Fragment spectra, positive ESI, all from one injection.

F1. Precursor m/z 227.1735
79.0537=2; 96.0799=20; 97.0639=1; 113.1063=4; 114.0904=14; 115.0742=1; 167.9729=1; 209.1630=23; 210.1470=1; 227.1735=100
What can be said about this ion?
Fragment formulas: 209.1630 C12H21N2O+, 114.0904 C6H12NO+, 113.1063 C6H13N2+, 96.0799 C6H10N+. Composition C12H23N2O2+; not identified further. (p = 0.99). RT 0.8 min.

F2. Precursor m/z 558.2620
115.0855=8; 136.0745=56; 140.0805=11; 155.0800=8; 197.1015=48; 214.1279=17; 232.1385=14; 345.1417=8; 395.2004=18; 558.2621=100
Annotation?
Fragments: 395.2004 C17H27N6O5+, 232.1385 C8H18N5O3+, 214.1279 C8H16N5O2+, 197.1015 C8H13N4O2+, 140.0805 C6H10N3O+, 136.0745 C8H10NO+. Ion C26H36N7O7+, likely [M+H]+ of C26H35N7O7; structure open. (p = 1.00). RT 1.0 min.
Ranked candidates for C26H35N7O7 [M+H]+: N=C(N)NCCCC(NC(=O)CN)C(=O)NC(Cc1ccc(O)cc1)C(=O)NC(Cc1ccc(O)cc1)C(=O)O (in silico) 0.13; other 0.87

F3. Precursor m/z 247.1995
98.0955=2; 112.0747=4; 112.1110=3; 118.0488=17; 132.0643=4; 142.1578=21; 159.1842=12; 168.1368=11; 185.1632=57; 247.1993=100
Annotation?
Main product ions: 185.1632 C10H21N2O+, 168.1368 C10H18NO+, 159.1842 C9H23N2+, 142.1578 C9H20N+, 118.0488 C4H8NO3+, 112.0747 C6H10NO+. Ion C12H27N2O3+, likely [M+H]+ of C12H26N2O3; structure open. (p = 0.86). RT 1.7 min.
Ranked candidates for C12H26N2O3 [M+H]+: NCCCCCCCCCNC(=O)OCCO (in silico) 0.13; other 0.87

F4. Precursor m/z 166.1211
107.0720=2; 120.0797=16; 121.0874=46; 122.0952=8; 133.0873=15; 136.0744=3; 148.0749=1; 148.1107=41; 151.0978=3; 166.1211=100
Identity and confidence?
Composition C10H16NO+; not identified further. (p = 1.00). RT 0.8 min.

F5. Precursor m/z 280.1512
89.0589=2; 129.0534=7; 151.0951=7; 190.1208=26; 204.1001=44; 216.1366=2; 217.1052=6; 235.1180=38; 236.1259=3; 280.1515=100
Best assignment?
Main product ions: 204.1001 C12H14NO2+, 190.1208 C12H16NO+, 151.0951 C6H15O4+, 129.0534 C6H9O3+. Composition C15H22NO4+; not identified further. (p = 0.98). RT 1.4 min.

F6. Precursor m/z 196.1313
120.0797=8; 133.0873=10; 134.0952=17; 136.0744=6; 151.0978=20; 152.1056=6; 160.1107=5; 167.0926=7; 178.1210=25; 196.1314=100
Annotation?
Assigned ions: 178.1210 C11H16NO+, 160.1107 C11H14N+, 152.1056 C9H14NO+, 134.0952 C9H12N+, 120.0797 C8H10N+. C11H17NO2, seen as [M+H]+. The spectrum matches 2,2'-[(4-Methylphenyl)imino]diethanol, Cc1ccc(N(CCO)CCO)cc1 (MSI level 2). RT 1.3 min.

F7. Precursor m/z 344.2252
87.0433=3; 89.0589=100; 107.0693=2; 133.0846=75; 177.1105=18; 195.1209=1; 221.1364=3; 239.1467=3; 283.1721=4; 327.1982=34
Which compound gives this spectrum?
Fragment formulas: 327.1982 C14H31O8+, 177.1105 C8H17O4+, 133.0846 C6H13O3+, 89.0589 C4H9O2+. heptaethylene glycol, OCCOCCOCCOCCOCCOCCOCCO; C14H30O8, [M+NH4]+. No standard was run. (p = 0.96). RT 1.7 min.
Ranked candidates for C14H30O8 [M+NH4]+: heptaethylene glycol, OCCOCCOCCOCCOCCOCCOCCO 0.96; other 0.04

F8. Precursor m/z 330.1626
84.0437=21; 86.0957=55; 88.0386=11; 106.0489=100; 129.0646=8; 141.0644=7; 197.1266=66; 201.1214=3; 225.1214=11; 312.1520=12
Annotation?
Assigned ions: 197.1266 C10H17N2O2+, 106.0489 C3H8NO3+, 86.0957 C5H12N+. Composition C14H24N3O6+; not identified further. (p = 1.00). RT 1.3 min.
Ranked candidates: Glu-Leu-Ser, CC(C)CC(NC(=O)C(N)CCC(=O)O)C(=O)NC(CO)C(=O)O as [M+H-H2O]+ 0.12; CC(C)CC(NC(=O)C1CCC(=O)N1)C(=O)NC(CO)C(=O)O as [M+H]+ (in silico) 0.07; Glu-Ile-Ser, CCC(C)C(NC(=O)C(N)CCC(=O)O)C(=O)NC(CO)C(=O)O as [M+H-H2O]+ 0.04; other 0.77

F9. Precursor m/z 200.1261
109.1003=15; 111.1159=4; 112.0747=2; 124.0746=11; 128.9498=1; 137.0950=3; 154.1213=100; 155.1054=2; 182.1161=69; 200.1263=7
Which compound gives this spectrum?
Fragments: 182.1161 C10H16NO2+, 154.1213 C9H16NO+, 124.0746 C7H10NO+, 109.1003 C8H13+. Ion C10H18NO3+, likely [M+H]+ of C10H17NO3; structure open. (p = 0.94). RT 1.4 min.

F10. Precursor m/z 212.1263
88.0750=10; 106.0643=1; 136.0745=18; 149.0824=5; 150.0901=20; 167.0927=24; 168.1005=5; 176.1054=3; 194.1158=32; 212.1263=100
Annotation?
Fragment formulas: 194.1158 C11H16NO2+, 150.0901 C9H12NO+, 136.0745 C8H10NO+. Ion C11H18NO3+, likely [M+H]+ of C11H17NO3; structure open. (p = 1.00). RT 1.6 min.
Ranked candidates for C11H17NO3 [M+H]+: 5-[bis(2-hydroxyethyl)amino]-2-methylphenol, Cc1ccc(N(CCO)CCO)cc1O 0.14; Cc1ccc(O)c(N(CCO)CCO)c1 (in silico) 0.07; Cc1ccc(N(CCO)CCO)c(O)c1 (in silico) 0.03; other 0.76

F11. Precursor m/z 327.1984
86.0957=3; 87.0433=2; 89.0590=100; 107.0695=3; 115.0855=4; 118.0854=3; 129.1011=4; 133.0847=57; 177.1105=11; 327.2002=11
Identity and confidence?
Fragment formulas: 177.1105 C8H17O4+, 133.0847 C6H13O3+, 89.0590 C4H9O2+. heptaethylene glycol, OCCOCCOCCOCCOCCOCCOCCO; C14H30O8, [M+H]+. No standard was run. Class: Organooxygen compounds. (p = 0.97). RT 1.8 min.
Ranked candidates for C14H30O8 [M+H]+: heptaethylene glycol, OCCOCCOCCOCCOCCOCCOCCO 0.97; other 0.03

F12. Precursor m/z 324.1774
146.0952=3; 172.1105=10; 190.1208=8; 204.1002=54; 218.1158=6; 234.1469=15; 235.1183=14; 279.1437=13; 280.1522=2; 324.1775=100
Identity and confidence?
Fragment formulas: 234.1469 C14H20NO2+, 204.1002 C12H14NO2+, 172.1105 C12H14N+. Ion formula probably C17H26NO5+. (p = 0.71). RT 1.7 min.

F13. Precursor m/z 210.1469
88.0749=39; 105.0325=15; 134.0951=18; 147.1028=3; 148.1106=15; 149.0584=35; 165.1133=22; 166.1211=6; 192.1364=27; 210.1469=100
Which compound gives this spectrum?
Fragment formulas: 192.1364 C12H18NO+, 148.1106 C10H14N+, 134.0951 C9H12N+, 88.0749 C4H10NO+. Ion C12H20NO2+, likely [M+H]+ of C12H19NO2; structure open. (p = 0.99). RT 1.4 min.
Ranked candidates for C12H19NO2 [M+H]+: 2-[N-(2-hydroxyethyl)-3,4-dimethylanilino]ethanol, Cc1ccc(N(CCO)CCO)cc1C 0.15; 2-[N-(2-hydroxyethyl)-3,5-dimethylanilino]ethanol, Cc1cc(C)cc(N(CCO)CCO)c1 0.11; 2-[N-(2-hydroxyethyl)-2,6-dimethylanilino]ethanol, Cc1cccc(C)c1N(CCO)CCO 0.06; other 0.68

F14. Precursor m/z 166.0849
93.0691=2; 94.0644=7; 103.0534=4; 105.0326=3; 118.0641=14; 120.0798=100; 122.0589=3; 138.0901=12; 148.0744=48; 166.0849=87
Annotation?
Fragments: 148.0744 C9H10NO+, 120.0798 C8H10N+, 118.0641 C8H8N+. Composition C9H12NO2+; not identified further. (p = 1.00). RT 1.7 min.

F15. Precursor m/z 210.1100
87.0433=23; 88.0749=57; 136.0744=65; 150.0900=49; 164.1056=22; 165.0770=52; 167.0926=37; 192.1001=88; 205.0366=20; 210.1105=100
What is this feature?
Main product ions: 192.1001 C11H14NO2+, 164.1056 C10H14NO+, 150.0900 C9H12NO+, 136.0744 C8H10NO+, 88.0749 C4H10NO+, 87.0433 C4H7O2+. Ion C11H16NO3+, likely [M+H]+ of C11H15NO3; structure open. (p = 0.84). RT 0.9 min.

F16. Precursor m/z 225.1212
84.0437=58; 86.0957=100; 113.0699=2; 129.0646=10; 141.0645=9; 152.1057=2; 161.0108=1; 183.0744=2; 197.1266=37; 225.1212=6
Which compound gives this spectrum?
Composition C11H17N2O3+; not identified further. (p = 1.00). RT 1.2 min.
Ranked candidates: Pyroglutamylleucine, CC(C)CC(NC(=O)C1CCC(=O)N1)C(=O)O as [M+H-H2O]+ 0.14; CC(C)CC1NC(=O)C(CCC(=O)O)NC1=O as [M+H-H2O]+ 0.13; CC(C)CC1NC(=O)C2CC(=O)CN2C1=O as [M+H]+ (in silico) 0.03; other 0.70

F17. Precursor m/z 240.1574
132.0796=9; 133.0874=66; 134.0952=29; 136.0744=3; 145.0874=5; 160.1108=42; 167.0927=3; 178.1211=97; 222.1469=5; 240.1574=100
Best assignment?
Main product ions: 222.1469 C13H20NO2+, 178.1211 C11H16NO+, 160.1108 C11H14N+, 134.0952 C9H12N+, 132.0796 C9H10N+. Composition C13H22NO3+; not identified further. Class: Benzene and substituted derivatives. (p = 1.00). RT 1.6 min.

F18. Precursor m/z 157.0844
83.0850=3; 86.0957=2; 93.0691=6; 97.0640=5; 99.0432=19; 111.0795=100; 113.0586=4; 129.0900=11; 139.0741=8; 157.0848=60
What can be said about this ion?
Fragment formulas: 139.0741 C8H11O2+, 129.0900 C7H13O2+, 111.0795 C7H11O+, 99.0432 C5H7O2+, 97.0640 C6H9O+, 93.0691 C7H9+. Composition C8H13O3+; not identified further. (p = 1.00). RT 1.0 min.

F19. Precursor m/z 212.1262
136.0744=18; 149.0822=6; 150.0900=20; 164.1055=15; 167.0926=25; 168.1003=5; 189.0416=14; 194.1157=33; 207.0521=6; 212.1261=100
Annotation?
Assigned ions: 194.1157 C11H16NO2+, 168.1003 C9H14NO2+, 164.1055 C10H14NO+, 150.0900 C9H12NO+, 136.0744 C8H10NO+. Composition C11H18NO3+; not identified further. (p = 1.00). RT 0.8 min.

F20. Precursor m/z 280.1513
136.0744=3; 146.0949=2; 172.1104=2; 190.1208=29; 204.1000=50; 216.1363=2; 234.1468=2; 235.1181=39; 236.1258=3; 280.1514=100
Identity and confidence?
Peaks explained: 236.1258 C13H18NO3+, 204.1000 C12H14NO2+, 190.1208 C12H16NO+, 136.0744 C8H10NO+. Composition C15H22NO4+; not identified further. (p = 0.98). RT 0.9 min.

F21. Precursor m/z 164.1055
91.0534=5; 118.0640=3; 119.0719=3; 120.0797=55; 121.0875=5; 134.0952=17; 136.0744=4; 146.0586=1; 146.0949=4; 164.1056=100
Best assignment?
Fragments: 146.0949 C10H12N+, 136.0744 C8H10NO+, 134.0952 C9H12N+, 120.0797 C8H10N+, 118.0640 C8H8N+, 91.0534 C7H7+. Ion C10H14NO+, likely [M+H]+ of C10H13NO; structure open. (p = 0.96). RT 1.0 min.

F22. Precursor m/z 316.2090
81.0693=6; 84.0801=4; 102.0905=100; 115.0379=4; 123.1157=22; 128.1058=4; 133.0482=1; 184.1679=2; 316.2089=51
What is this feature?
Assigned ions: 123.1157 C9H15+, 115.0379 C5H7O3+, 102.0905 C5H12NO+, 81.0693 C6H9+. Ion C16H30NO5+, likely [M+H]+ of C16H29NO5; structure open. (p = 0.91). RT 1.6 min.
Ranked candidates for C16H29NO5 [M+H]+: COC(=O)CCC(=O)OCCN1C(C)(C)CC(O)CC1(C)C 0.11; CC1(C)CC(OC(=O)CCCC(=O)O)CC(C)(C)N1CCO (in silico) 0.03; COC(=O)CCC(=O)OC1CC(C)(C)N(CCO)C(C)(C)C1 (in silico) 0.03; other 0.83

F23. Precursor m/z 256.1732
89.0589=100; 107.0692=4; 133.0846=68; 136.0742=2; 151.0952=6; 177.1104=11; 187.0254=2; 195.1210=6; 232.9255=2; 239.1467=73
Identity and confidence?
Main product ions: 239.1467 C10H23O6+, 89.0589 C4H9O2+. Level 3: C10H22O6 | [M+NH4]+ | pentaethylene glycol or isomer | OCCOCCOCCOCCOCCO. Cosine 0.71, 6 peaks. RT 0.9 min.

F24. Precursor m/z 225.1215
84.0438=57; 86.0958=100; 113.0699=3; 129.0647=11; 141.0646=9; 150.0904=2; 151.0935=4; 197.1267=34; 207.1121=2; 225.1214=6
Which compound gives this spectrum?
Assigned ions: 86.0958 C5H12N+, 84.0438 C4H6NO+. Composition C11H17N2O3+; not identified further. (p = 1.00). RT 1.6 min.

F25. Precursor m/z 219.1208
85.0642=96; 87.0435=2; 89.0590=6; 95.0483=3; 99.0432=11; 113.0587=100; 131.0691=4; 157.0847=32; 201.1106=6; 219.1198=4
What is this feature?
Fragment formulas: 157.0847 C8H13O3+, 113.0587 C6H9O2+, 99.0432 C5H7O2+, 85.0642 C5H9O+. Ion C10H19O5+, likely [M+H]+ of C10H18O5; structure open. (p = 0.96). RT 1.5 min.
Ranked candidates for C10H18O5 [M+H]+: CC(=O)CCCC(=O)OCCOCCO (in silico) 0.17; other 0.83

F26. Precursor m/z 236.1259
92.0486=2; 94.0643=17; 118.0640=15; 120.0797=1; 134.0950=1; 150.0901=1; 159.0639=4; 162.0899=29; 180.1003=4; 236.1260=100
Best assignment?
Fragment formulas: 180.1003 C10H14NO2+, 162.0899 C10H12NO+, 118.0640 C8H8N+, 94.0643 C6H8N+. Composition C13H18NO3+; not identified further. (p = 0.99). RT 0.9 min.

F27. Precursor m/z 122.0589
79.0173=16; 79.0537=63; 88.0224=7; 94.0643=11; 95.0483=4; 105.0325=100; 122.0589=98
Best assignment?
Composition C7H8NO+; not identified further. Class: Benzene and substituted derivatives. (p = 1.00). RT 1.2 min.

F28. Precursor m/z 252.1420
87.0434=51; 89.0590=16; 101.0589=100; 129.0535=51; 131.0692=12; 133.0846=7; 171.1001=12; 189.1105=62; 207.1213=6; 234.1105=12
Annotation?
Main product ions: 189.1105 C9H17O4+, 131.0692 C6H11O3+, 129.0535 C6H9O3+, 101.0589 C5H9O2+, 89.0590 C4H9O2+, 87.0434 C4H7O2+. Ion C10H22NO6+, likely [M+NH4]+ of C10H18O6; structure open. (p = 0.97). RT 1.6 min.

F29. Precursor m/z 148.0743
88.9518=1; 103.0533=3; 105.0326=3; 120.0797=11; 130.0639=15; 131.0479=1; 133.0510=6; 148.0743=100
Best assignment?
Losses: H2O (water) to 130.0639, CO (carbon monoxide) to 120.0797. C9H9NO, seen as [M+H]+. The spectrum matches 3-methyl-2-oxindole, CC1C(O)=Nc2ccccc21 (MSI level 2). Ambiguous: Cc1c(O)[nH]c2ccccc12 fits too. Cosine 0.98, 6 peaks. RT 1.0 min.

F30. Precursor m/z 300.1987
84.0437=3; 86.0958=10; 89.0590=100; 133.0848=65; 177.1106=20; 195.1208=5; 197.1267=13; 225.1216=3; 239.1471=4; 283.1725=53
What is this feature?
Main product ions: 283.1725 C12H27O7+, 239.1471 C10H23O6+, 195.1208 C8H19O5+, 133.0848 C6H13O3+, 89.0590 C4H9O2+. Hexaethylene glycol, OCCOCCOCCOCCOCCOCCO; C12H26O7, [M+NH4]+. No standard was run. (p = 0.93). RT 1.5 min.
Ranked candidates for C12H26O7 [M+NH4]+: Hexaethylene glycol, OCCOCCOCCOCCOCCOCCO 0.93; other 0.07

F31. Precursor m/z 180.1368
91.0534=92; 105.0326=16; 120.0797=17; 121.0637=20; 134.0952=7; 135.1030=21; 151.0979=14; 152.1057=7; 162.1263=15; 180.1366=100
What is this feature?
Main product ions: 121.0637 C8H9O+, 91.0534 C7H7+. Composition C11H18NO+; not identified further. (p = 0.99). RT 1.5 min.

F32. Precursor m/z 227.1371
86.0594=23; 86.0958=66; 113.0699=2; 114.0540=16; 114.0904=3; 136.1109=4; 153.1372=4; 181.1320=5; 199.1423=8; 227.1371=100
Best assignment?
Fragments: 86.0958 C5H12N+, 86.0594 C4H8NO+. Ion C11H19N2O3+, likely [M+H]+ of C11H18N2O3; structure open. Class: Carboxylic acids and derivatives. (p = 0.96). RT 1.6 min.
Ranked candidates for C11H18N2O3 [M+H]+: CC(C)CC1NC(=O)C2C(O)CCN2C1=O 0.27; cyclo(L-Leu-L-4-Hyp), CC(C)CC1NC(=O)C2CC(O)CN2C1=O 0.12; cyclo(2-Hydroxy-Pro-Leu), CC(C)CC1NC(=O)C2(O)CCCN2C1=O 0.09; CCC(C)C1NC(=O)C2C(O)CCN2C1=O 0.06; CC(C)CC1N=C(O)C2CCC(O)N2C1=O 0.06; other 0.40

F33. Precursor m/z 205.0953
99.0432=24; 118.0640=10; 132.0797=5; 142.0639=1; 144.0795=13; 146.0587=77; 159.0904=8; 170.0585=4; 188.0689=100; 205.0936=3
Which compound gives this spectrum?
Fragments: 188.0689 C11H10NO2+, 146.0587 C9H8NO+, 144.0795 C10H10N+, 118.0640 C8H8N+. Neutral formula C11H12N2O2 ([M+H]+); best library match Tryptophan, SMILES NC(Cc1c[nH]c2ccccc12)C(=O)O. Alternative with the same formula: O=C(O)CNCc1c[nH]c2ccccc12. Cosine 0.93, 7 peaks. RT 0.8 min.

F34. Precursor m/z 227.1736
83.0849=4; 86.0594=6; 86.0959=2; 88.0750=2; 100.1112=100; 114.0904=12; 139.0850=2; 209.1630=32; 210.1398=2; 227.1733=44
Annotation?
Fragments: 209.1630 C12H21N2O+, 100.1112 C6H14N+. Composition C12H23N2O2+; not identified further. (p = 1.00). RT 1.1 min.

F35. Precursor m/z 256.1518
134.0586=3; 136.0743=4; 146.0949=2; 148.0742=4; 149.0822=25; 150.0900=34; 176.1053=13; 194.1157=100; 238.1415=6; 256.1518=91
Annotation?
Peaks explained: 194.1157 C11H16NO2+, 150.0900 C9H12NO+. Ion C13H22NO4+, likely [M+H]+ of C13H21NO4; structure open. (p = 1.00). RT 1.1 min.

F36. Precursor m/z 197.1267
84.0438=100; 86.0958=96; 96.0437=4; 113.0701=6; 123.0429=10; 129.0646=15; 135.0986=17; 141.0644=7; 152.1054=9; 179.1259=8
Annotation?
Fragment formulas: 152.1054 C9H14NO+, 141.0644 C6H9N2O2+, 129.0646 C5H9N2O2+, 123.0429 C7H7O2+, 86.0958 C5H12N+, 84.0438 C4H6NO+. Composition C10H17N2O2+; not identified further. (p = 0.93). RT 1.6 min.
Ranked candidates: N-(2-hydroxy-3-methylbutyl)-5-oxopyrrolidine-2-carboxamide, CC(C)C(O)CNC(=O)C1CCC(=O)N1 as [M+H-H2O]+ 0.06; Fasoracetam, O=C1CCC(C(=O)N2CCCCC2)N1 as [M+H]+ 0.06; N-(3-hydroxypentyl)-5-oxopyrrolidine-2-carboxamide, CCC(O)CCNC(=O)C1CCC(=O)N1 as [M+H-H2O]+ 0.03; other 0.85

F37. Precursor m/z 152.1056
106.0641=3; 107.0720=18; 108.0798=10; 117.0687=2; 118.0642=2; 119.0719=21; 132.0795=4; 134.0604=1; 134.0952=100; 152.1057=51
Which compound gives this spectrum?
Peaks explained: 134.0952 C9H12N+, 108.0798 C7H10N+. Composition C9H14NO+; not identified further. (p = 1.00). RT 1.1 min.

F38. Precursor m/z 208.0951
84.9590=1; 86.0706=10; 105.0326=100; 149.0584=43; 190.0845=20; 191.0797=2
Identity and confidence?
Peaks explained: 149.0584 C9H9O2+, 105.0326 C7H5O+. Ion C11H14NO3+, likely [M+H]+ of C11H13NO3; structure open. (p = 0.94). RT 1.8 min.

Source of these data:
Species: Homo sapiens
MS platform: Q Exactive
Preparation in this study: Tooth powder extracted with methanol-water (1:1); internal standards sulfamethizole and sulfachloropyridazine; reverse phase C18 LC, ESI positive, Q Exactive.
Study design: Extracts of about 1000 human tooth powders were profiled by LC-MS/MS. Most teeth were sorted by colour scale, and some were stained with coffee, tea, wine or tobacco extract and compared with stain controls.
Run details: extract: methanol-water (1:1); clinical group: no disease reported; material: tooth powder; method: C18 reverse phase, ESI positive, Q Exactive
Project: phase2 1000 teeth
